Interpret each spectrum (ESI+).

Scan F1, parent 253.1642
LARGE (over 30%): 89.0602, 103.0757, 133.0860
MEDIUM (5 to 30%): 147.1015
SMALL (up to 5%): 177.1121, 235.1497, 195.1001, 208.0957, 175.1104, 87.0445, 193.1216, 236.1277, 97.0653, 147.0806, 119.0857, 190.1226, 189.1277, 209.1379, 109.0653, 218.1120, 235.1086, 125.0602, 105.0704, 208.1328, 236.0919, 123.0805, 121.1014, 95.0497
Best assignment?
Ion formula C11H25O6+; adduct and structure open. Class: Organooxygen compounds. Estimated probability 1.00. Retention time: 3.2 min.
Annotated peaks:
  89.0602 C4H9O2+
  103.0757 C5H11O2+
  133.0860 C6H13O3+
  147.1015 C7H15O3+

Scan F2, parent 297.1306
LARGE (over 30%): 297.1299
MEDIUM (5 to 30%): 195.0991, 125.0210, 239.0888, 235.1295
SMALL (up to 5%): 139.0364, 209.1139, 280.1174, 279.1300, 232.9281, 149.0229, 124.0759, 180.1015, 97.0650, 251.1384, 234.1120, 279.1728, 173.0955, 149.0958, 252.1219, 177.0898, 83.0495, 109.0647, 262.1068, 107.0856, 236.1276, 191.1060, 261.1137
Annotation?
C13H22NaO6+; most likely C13H22O6 as [M+Na]+. No structure assigned. Estimated probability 0.91. Retention time: 3.2 min.
Annotated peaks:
  83.0495 C5H7O+
  97.0650 C6H9O+
  107.0856 C8H11+
  109.0647 C7H9O+
  125.0210 C4H6NaO3+
  139.0364 C5H8NaO3+
  149.0229 C8H5O3+
  149.0958 C10H13O+
  173.0955 C12H13O+
  177.0898 C9H14NaO2+
  191.1060 C12H15O2+
  195.0991 C9H16NaO3+
  239.0888 C10H16NaO5+ (C3H6O lost)
  297.1299 precursor

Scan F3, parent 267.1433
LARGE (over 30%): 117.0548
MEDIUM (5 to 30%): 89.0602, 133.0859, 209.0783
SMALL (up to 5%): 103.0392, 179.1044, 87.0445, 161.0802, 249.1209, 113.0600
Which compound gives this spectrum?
C11H23O7+; most likely C11H22O7 as [M+H]+. No structure assigned. Class: Carboxylic acids and derivatives. Estimated probability 0.98. Retention time: 3.3 min.
Structure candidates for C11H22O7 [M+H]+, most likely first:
  COC(=O)COCCOCCOCCOCCO, p=37%
  not listed, p=63%
Annotated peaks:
  89.0602 C4H9O2+
  103.0392 C4H7O3+
  117.0548 C5H9O3+
  133.0859 C6H13O3+

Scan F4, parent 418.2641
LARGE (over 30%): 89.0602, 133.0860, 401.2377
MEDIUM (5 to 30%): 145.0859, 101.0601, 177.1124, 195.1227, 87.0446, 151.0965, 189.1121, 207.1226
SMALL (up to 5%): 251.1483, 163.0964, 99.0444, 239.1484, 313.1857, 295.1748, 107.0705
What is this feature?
C17H40NO10+; most likely C17H36O10 as [M+NH4]+. No structure assigned. Class: Glycerolipids. Estimated probability 1.00. Retention time: 3.3 min.
Structure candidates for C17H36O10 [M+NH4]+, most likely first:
  OCCOCCOCCOCCOCCOCC(O)COCCOCCO (in silico), p=8%
  OCCOCCOCCOCCOCC(O)COCCOCCOCCO (in silico), p=7%
  not listed, p=85%
Annotated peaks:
  87.0446 C4H7O2+
  89.0602 C4H9O2+
  101.0601 C5H9O2+
  133.0860 C6H13O3+
  145.0859 C7H13O3+
  151.0965 C6H15O4+
  163.0964 C7H15O4+
  177.1124 C8H17O4+
  189.1121 C9H17O4+
  195.1227 C8H19O5+
  207.1226 C9H19O5+
  401.2377 C17H37O10+ (NH3 lost)

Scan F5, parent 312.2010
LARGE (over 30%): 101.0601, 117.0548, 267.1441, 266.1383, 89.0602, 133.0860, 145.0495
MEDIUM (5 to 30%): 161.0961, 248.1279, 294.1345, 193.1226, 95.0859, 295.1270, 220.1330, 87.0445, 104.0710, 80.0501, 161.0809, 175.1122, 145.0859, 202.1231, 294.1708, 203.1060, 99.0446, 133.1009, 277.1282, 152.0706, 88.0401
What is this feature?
C13H30NO7+; most likely C13H26O7 as [M+NH4]+. No structure assigned. Estimated probability 0.94. Retention time: 3.3 min.
Structure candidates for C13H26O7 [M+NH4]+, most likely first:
  CCOCCOCCOCCOCCOCC(=O)OC, p=11%
  not listed, p=89%
Annotated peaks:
  87.0445 C4H7O2+
  89.0602 C4H9O2+
  95.0859 C7H11+
  99.0446 C5H7O2+
  101.0601 C5H9O2+
  117.0548 C5H9O3+
  133.0860 C6H13O3+
  133.1009 C10H13+
  145.0495 C6H9O4+
  145.0859 C7H13O3+
  152.0706 C8H10NO2+
  161.0809 C7H13O4+
  161.0961 C11H13O+
  193.1226 C12H17O2+
  267.1441 C11H23O7+ (C2H7N lost)

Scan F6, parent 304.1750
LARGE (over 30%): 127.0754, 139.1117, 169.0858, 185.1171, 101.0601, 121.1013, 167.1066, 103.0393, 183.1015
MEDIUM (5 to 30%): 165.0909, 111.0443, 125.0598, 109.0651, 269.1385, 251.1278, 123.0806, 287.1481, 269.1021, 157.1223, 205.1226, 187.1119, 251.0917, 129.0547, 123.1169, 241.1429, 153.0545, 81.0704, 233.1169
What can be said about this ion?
Ion formula C14H26NO6+; adduct and structure open. Estimated probability 1.00. Retention time: 3.3 min.
Annotated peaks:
  81.0704 C6H9+
  101.0601 C5H9O2+
  103.0393 C4H7O3+
  109.0651 C7H9O+
  111.0443 C6H7O2+
  123.1169 C9H15+
  125.0598 C7H9O2+
  127.0754 C7H11O2+
  129.0547 C6H9O3+
  139.1117 C9H15O+
  153.0545 C8H9O3+
  157.1223 C9H17O2+
  165.0909 C10H13O2+
  167.1066 C10H15O2+
  169.0858 C9H13O3+
  183.1015 C10H15O3+
  185.1171 C10H17O3+
  187.1119 C13H15O+
  205.1226 C13H17O2+ (CH9NO4 lost)
  233.1169 C14H17O3+ (H9NO3 lost)
  241.1429 C13H21O4+ (CH5NO2 lost)
  251.1278 C14H19O4+ (2 H2O + NH3 lost)
  269.1385 C14H21O5+ (H2O + NH3 lost)

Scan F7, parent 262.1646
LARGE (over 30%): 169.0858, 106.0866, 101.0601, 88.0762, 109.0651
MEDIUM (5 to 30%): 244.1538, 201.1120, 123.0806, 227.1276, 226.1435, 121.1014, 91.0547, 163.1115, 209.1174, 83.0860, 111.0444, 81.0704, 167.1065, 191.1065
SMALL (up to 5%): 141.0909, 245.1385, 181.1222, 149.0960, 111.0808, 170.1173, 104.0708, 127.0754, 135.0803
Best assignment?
Ion formula C12H24NO5+; adduct and structure open. Estimated probability 1.00. Retention time: 3.3 min.
Annotated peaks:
  81.0704 C6H9+
  83.0860 C6H11+
  91.0547 C7H7+
  101.0601 C5H9O2+
  109.0651 C7H9O+
  111.0444 C6H7O2+
  141.0909 C8H13O2+
  163.1115 C11H15O+ (CH9NO4 lost)
  167.1065 C10H15O2+ (C2H9NO3 lost)
  169.0858 C9H13O3+ (C3H11NO2 lost)
  191.1065 C12H15O2+ (H9NO3 lost)
  201.1120 C10H17O4+ (C2H7NO lost)
  209.1174 C12H17O3+ (2 H2O + NH3 lost)
  226.1435 C12H20NO3+ (2 H2O lost)
  227.1276 C12H19O4+ (H2O + NH3 lost)
  245.1385 C12H21O5+ (NH3 lost)

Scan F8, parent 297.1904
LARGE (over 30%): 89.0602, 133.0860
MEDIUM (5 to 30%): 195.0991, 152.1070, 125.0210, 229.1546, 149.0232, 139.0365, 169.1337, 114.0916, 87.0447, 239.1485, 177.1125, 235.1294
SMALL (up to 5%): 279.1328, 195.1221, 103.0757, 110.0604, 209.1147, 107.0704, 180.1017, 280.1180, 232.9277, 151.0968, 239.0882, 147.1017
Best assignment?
C13H29O7+; most likely C13H28O7 as [M+H]+. No structure assigned. Class: Organooxygen compounds. Estimated probability 0.97. Retention time: 3.4 min.
Structure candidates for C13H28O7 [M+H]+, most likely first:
  OCCCOCCOCCOCCOCCOCCO, p=10%
  CC(O)COCCOCCOCCOCCOCCO, p=4%
  hexaethylene glycol monomethyl ether, COCCOCCOCCOCCOCCOCCO, p=3%
  not listed, p=83%
Annotated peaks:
  87.0447 C4H7O2+
  89.0602 C4H9O2+
  133.0860 C6H13O3+
  177.1125 C8H17O4+
  239.1485 C10H23O6+ (C3H6O lost)

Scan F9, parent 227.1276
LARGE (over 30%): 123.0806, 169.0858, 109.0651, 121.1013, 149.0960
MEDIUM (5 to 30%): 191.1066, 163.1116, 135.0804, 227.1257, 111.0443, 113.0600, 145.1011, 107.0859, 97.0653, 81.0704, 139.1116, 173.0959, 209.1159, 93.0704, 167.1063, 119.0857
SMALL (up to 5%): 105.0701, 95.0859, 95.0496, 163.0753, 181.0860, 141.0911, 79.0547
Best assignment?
Ion formula C12H19O4+; adduct and structure open. Estimated probability 1.00. Retention time: 3.4 min.
Annotated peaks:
  81.0704 C6H9+
  93.0704 C7H9+
  95.0496 C6H7O+
  95.0859 C7H11+
  97.0653 C6H9O+
  105.0701 C8H9+
  107.0859 C8H11+
  109.0651 C7H9O+
  111.0443 C6H7O2+
  113.0600 C6H9O2+
  119.0857 C9H11+
  135.0804 C9H11O+ (C3H8O3 lost)
  139.1116 C9H15O+ (C3H4O3 lost)
  145.1011 C11H13+ (CH6O4 lost)
  149.0960 C10H13O+ (C2H6O3 lost)
  163.0753 C10H11O2+ (C2H8O2 lost)
  163.1116 C11H15O+ (CH2O2 + H2O lost)
  167.1063 C10H15O2+ (C2H4O2 lost)
  169.0858 C9H13O3+ (C3H6O lost)
  173.0959 C12H13O+ (3 H2O lost)
  181.0860 C10H13O3+ (C2H6O lost)
  191.1066 C12H15O2+ (2 H2O lost)
  227.1257 precursor

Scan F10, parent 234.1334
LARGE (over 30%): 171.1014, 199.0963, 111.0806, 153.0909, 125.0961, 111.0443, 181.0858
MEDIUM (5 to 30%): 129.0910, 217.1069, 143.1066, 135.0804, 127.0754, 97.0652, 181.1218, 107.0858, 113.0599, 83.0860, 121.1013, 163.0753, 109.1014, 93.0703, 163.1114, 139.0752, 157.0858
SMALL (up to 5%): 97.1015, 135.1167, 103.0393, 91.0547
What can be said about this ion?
Ion formula C10H20NO5+; adduct and structure open. Estimated probability 1.00. Retention time: 3.5 min.
Annotated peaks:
  83.0860 C6H11+
  93.0703 C7H9+
  97.0652 C6H9O+
  97.1015 C7H13+
  107.0858 C8H11+
  109.1014 C8H13+
  111.0443 C6H7O2+
  111.0806 C7H11O+
  113.0599 C6H9O2+
  125.0961 C8H13O+
  127.0754 C7H11O2+
  129.0910 C7H13O2+
  135.0804 C9H11O+ (CH9NO4 lost)
  139.0752 C8H11O2+ (C2H9NO3 lost)
  143.1066 C8H15O2+ (C2H5NO3 lost)
  153.0909 C9H13O2+ (CH7NO3 lost)
  157.0858 C8H13O3+ (C2H7NO2 lost)
  163.0753 C10H11O2+ (H9NO3 lost)
  171.1014 C9H15O3+ (CH5NO2 lost)
  181.0858 C10H13O3+ (2 H2O + NH3 lost)
  199.0963 C10H15O4+ (H2O + NH3 lost)
  217.1069 C10H17O5+ (NH3 lost)

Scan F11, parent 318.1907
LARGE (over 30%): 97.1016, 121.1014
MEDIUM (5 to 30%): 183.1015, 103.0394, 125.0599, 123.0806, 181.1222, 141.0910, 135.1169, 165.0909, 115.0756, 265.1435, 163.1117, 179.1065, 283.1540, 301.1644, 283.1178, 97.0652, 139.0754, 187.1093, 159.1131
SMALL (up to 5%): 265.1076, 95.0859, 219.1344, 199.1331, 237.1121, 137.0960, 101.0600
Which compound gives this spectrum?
Tentative composition C15H28NO6+. Estimated probability 0.89. Retention time: 3.5 min.
Annotated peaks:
  95.0859 C7H11+
  97.0652 C6H9O+
  97.1016 C7H13+
  101.0600 C5H9O2+
  103.0394 C4H7O3+
  115.0756 C6H11O2+
  125.0599 C7H9O2+
  135.1169 C10H15+
  139.0754 C8H11O2+
  141.0910 C8H13O2+
  163.1117 C11H15O+
  165.0909 C10H13O2+
  181.1222 C11H17O2+
  183.1015 C10H15O3+
  199.1331 C11H19O3+
  237.1121 C13H17O4+ (C2H11NO2 lost)
  265.1435 C15H21O4+ (2 H2O + NH3 lost)
  283.1540 C15H23O5+ (H2O + NH3 lost)
  301.1644 C15H25O6+ (NH3 lost)

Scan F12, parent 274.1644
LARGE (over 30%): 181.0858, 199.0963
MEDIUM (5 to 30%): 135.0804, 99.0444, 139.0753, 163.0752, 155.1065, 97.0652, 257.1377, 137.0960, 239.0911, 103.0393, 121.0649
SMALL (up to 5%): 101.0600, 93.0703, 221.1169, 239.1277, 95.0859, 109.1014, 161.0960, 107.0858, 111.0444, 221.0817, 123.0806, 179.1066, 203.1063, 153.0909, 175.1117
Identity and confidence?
Ion formula C13H24NO5+; adduct and structure open. Estimated probability 1.00. Retention time: 3.5 min.
Annotated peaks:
  93.0703 C7H9+
  97.0652 C6H9O+
  99.0444 C5H7O2+
  101.0600 C5H9O2+
  103.0393 C4H7O3+
  121.0649 C8H9O+
  135.0804 C9H11O+
  139.0753 C8H11O2+
  155.1065 C9H15O2+
  163.0752 C10H11O2+
  181.0858 C10H13O3+ (C3H11NO2 lost)
  199.0963 C10H15O4+ (C3H9NO lost)
  221.1169 C13H17O3+ (2 H2O + NH3 lost)
  239.1277 C13H19O4+ (H2O + NH3 lost)

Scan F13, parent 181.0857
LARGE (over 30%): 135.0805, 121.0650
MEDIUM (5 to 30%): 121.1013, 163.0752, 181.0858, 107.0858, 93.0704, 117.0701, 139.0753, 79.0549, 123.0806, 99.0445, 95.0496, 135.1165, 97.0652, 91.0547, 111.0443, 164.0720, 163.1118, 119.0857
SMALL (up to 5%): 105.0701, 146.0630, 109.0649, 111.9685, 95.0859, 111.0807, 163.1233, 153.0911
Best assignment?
Ion formula C10H13O3+; adduct and structure open. Estimated probability 1.00. Possibly an in-source product of F10. Retention time: 3.5 min.
Annotated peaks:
  79.0549 C6H7+
  91.0547 C7H7+ (C3H6O3 lost)
  93.0704 C7H9+ (C3H4O3 lost)
  95.0496 C6H7O+ (C4H6O2 lost)
  97.0652 C6H9O+ (C4H4O2 lost)
  99.0445 C5H7O2+ (C5H6O lost)
  105.0701 C8H9+ (C2H4O3 lost)
  107.0858 C8H11+ (C2H2O3 lost)
  111.0443 C6H7O2+ (C4H6O lost)
  117.0701 C9H9+ (CH2O2 + H2O lost)
  119.0857 C9H11+ (CH2O3 lost)
  121.0650 C8H9O+ (C2H4O2 lost)
  135.0805 C9H11O+ (CH2O2 lost)
  139.0753 C8H11O2+ (C2H2O lost)
  163.0752 C10H11O2+ (H2O lost)
  181.0858 precursor

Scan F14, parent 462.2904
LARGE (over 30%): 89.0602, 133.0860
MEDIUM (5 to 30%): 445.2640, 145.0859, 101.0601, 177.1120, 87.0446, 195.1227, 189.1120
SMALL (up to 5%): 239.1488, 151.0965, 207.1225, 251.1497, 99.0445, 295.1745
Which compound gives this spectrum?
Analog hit: undecaethylene glycol | OCCOCCOCCOCCOCCOCCOCCOCCOCCOCCOCCO | [M+NH4]+ | delta -58.0419 | -C3H6O. That gives C19H40O11 ([M+NH4]+). The link is tentative. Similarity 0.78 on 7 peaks. Retention time: 3.6 min.
Annotated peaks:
  87.0446 C4H7O2+
  89.0602 C4H9O2+
  133.0860 C6H13O3+
  177.1120 C8H17O4+
  445.2640 C19H41O11+ (NH3 lost)

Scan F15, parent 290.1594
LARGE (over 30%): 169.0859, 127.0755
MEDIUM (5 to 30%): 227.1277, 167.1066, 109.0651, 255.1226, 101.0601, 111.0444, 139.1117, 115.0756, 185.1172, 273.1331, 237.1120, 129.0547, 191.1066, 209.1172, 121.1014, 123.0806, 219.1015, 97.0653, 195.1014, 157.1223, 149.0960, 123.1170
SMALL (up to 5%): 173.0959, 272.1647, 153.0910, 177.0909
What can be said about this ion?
Ion formula C13H24NO6+; adduct and structure open. Estimated probability 0.99. Retention time: 3.6 min.
Annotated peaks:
  97.0653 C6H9O+
  101.0601 C5H9O2+
  109.0651 C7H9O+
  111.0444 C6H7O2+
  115.0756 C6H11O2+
  123.1170 C9H15+
  127.0755 C7H11O2+
  129.0547 C6H9O3+
  139.1117 C9H15O+
  149.0960 C10H13O+
  153.0910 C9H13O2+
  157.1223 C9H17O2+
  167.1066 C10H15O2+
  169.0859 C9H13O3+
  173.0959 C12H13O+
  177.0909 C11H13O2+
  185.1172 C10H17O3+
  191.1066 C12H15O2+ (CH9NO4 lost)
  195.1014 C11H15O3+ (C2H9NO3 lost)
  209.1172 C12H17O3+ (CH7NO3 lost)
  219.1015 C13H15O3+ (H9NO3 lost)
  227.1277 C12H19O4+ (CH5NO2 lost)
  237.1120 C13H17O4+ (2 H2O + NH3 lost)
  255.1226 C13H19O5+ (H2O + NH3 lost)
  273.1331 C13H21O6+ (NH3 lost)

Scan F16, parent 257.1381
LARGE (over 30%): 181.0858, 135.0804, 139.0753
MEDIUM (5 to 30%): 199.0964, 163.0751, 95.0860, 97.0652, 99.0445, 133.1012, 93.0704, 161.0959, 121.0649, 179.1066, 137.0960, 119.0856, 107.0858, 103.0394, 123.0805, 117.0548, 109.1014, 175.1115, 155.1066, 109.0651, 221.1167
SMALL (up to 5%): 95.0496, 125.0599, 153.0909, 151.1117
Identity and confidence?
C13H21O5+; most likely C13H20O5 as [M+H]+. No structure assigned. Estimated probability 0.79. Retention time: 3.6 min.
Annotated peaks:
  93.0704 C7H9+
  95.0496 C6H7O+
  95.0860 C7H11+
  97.0652 C6H9O+
  99.0445 C5H7O2+
  103.0394 C4H7O3+
  107.0858 C8H11+
  109.0651 C7H9O+
  109.1014 C8H13+
  117.0548 C5H9O3+
  119.0856 C9H11+
  121.0649 C8H9O+
  125.0599 C7H9O2+
  133.1012 C10H13+
  135.0804 C9H11O+
  139.0753 C8H11O2+
  151.1117 C10H15O+
  153.0909 C9H13O2+
  155.1066 C9H15O2+
  161.0959 C11H13O+ (C2H8O4 lost)
  163.0751 C10H11O2+ (C3H10O3 lost)
  175.1115 C12H15O+ (CH6O4 lost)
  179.1066 C11H15O2+ (C2H6O3 lost)
  181.0858 C10H13O3+ (C3H8O2 lost)
  199.0964 C10H15O4+ (C3H6O lost)
  221.1167 C13H17O3+ (2 H2O lost)

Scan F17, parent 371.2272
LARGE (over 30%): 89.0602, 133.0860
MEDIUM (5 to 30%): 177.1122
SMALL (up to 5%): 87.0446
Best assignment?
Ion formula C16H35O9+; adduct and structure open. Estimated probability 0.99. Retention time: 3.6 min.
Annotated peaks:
  87.0446 C4H7O2+
  89.0602 C4H9O2+
  133.0860 C6H13O3+
  177.1122 C8H17O4+

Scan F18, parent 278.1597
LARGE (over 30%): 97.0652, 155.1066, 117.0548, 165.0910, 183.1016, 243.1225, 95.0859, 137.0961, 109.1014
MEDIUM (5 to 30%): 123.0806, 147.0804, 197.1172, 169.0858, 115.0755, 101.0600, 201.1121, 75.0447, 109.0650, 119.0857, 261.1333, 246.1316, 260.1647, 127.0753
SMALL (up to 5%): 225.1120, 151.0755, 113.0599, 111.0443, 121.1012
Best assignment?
Ion formula C12H24NO6+; adduct and structure open. Estimated probability 1.00. Retention time: 3.7 min.
Annotated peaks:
  75.0447 C3H7O2+
  95.0859 C7H11+
  97.0652 C6H9O+
  101.0600 C5H9O2+
  109.0650 C7H9O+
  109.1014 C8H13+
  115.0755 C6H11O2+
  117.0548 C5H9O3+
  119.0857 C9H11+
  127.0753 C7H11O2+
  147.0804 C10H11O+
  155.1066 C9H15O2+
  165.0910 C10H13O2+
  169.0858 C9H13O3+
  183.1016 C10H15O3+ (C2H9NO3 lost)
  197.1172 C11H17O3+ (CH7NO3 lost)
  201.1121 C10H17O4+ (C2H7NO2 lost)
  225.1120 C12H17O4+ (2 H2O + NH3 lost)
  243.1225 C12H19O5+ (H2O + NH3 lost)
  261.1333 C12H21O6+ (NH3 lost)

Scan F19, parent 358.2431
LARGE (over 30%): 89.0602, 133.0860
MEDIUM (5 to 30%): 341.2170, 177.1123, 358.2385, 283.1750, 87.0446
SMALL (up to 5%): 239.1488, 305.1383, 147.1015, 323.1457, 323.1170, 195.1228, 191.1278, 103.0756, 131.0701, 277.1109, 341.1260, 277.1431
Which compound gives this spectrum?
C15H36NO8+; most likely C15H32O8 as [M+NH4]+. No structure assigned. Class: Organooxygen compounds. Estimated probability 0.97. Retention time: 3.8 min.
Structure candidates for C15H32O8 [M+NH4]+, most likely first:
  COCCOCCOCCOCCOCCOCCOCCO, p=8%
  OCCCOCCOCCOCCOCCOCCOCCO, p=5%
  not listed, p=87%
Annotated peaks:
  87.0446 C4H7O2+
  89.0602 C4H9O2+
  133.0860 C6H13O3+
  177.1123 C8H17O4+
  239.1488 C10H23O6+
  283.1750 C12H27O7+ (C3H9NO lost)
  341.2170 C15H33O8+ (NH3 lost)

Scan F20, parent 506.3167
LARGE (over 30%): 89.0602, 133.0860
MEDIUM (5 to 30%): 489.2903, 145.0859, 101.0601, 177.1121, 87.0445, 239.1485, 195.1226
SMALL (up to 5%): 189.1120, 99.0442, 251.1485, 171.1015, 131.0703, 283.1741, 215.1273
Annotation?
C21H48NO12+; most likely C21H44O12 as [M+NH4]+. No structure assigned. Estimated probability 0.99. Retention time: 3.8 min.
Structure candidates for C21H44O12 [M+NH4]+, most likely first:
  OCCOCCOCCOCCOCCOCC(O)COCCOCCOCCOCCO (in silico), p=6%
  OCCOCCOCCOCCOCCOCCOCC(O)COCCOCCOCCO (in silico), p=6%
  not listed, p=88%
Annotated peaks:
  87.0445 C4H7O2+
  89.0602 C4H9O2+
  101.0601 C5H9O2+
  133.0860 C6H13O3+
  145.0859 C7H13O3+
  177.1121 C8H17O4+
  189.1120 C9H17O4+
  195.1226 C8H19O5+
  239.1485 C10H23O6+
  489.2903 C21H45O12+ (NH3 lost)

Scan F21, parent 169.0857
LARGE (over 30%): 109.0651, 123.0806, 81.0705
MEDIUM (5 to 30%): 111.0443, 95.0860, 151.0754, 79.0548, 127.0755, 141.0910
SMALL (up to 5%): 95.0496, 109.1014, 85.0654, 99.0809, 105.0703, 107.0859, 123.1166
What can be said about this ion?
Level 3: related to the [M+H-H2O]+ ion of 3-hydroxy-4,6-nonadienoic acid, CCC=CC=CC(O)CC(=O)O, with +O (+15.9949 Da). Ion formula C9H13O3+. The formula is firmer than the structure. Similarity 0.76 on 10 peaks. Retention time: 3.8 min.
Annotated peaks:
  79.0548 C6H7+ (C3H6O3 lost)
  81.0705 C6H9+ (C3H4O3 lost)
  95.0496 C6H7O+ (C3H6O2 lost)
  105.0703 C8H9+ (CH2O2 + H2O lost)
  107.0859 C8H11+ (CH2O3 lost)
  109.0651 C7H9O+ (C2H4O2 lost)
  111.0443 C6H7O2+ (C3H6O lost)
  127.0755 C7H11O2+ (C2H2O lost)
  151.0754 C9H11O2+ (H2O lost)

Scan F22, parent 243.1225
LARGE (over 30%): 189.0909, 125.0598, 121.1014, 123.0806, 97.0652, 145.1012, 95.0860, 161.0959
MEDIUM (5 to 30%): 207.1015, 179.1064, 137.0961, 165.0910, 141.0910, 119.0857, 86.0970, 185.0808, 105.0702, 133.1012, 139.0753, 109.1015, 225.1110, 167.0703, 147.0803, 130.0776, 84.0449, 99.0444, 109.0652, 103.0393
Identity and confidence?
Level 4: C12H19O5+. Retention time: 3.8 min.
Annotated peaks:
  95.0860 C7H11+
  97.0652 C6H9O+
  99.0444 C5H7O2+
  103.0393 C4H7O3+
  105.0702 C8H9+
  109.0652 C7H9O+
  109.1015 C8H13+
  119.0857 C9H11+
  125.0598 C7H9O2+
  130.0776 C10H10+•
  133.1012 C10H13+
  139.0753 C8H11O2+
  141.0910 C8H13O2+
  145.1012 C11H13+ (CH6O5 lost)
  147.0803 C10H11O+ (C2H8O4 lost)
  161.0959 C11H13O+ (CH6O4 lost)
  165.0910 C10H13O2+ (C2H6O3 lost)
  167.0703 C9H11O3+ (C3H8O2 lost)
  179.1064 C11H15O2+ (CH2O2 + H2O lost)
  185.0808 C9H13O4+ (C3H6O lost)
  189.0909 C12H13O2+ (3 H2O lost)
  207.1015 C12H15O3+ (2 H2O lost)

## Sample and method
Source given for the study: environmental samples
MS platform: Q Exactive
Preparation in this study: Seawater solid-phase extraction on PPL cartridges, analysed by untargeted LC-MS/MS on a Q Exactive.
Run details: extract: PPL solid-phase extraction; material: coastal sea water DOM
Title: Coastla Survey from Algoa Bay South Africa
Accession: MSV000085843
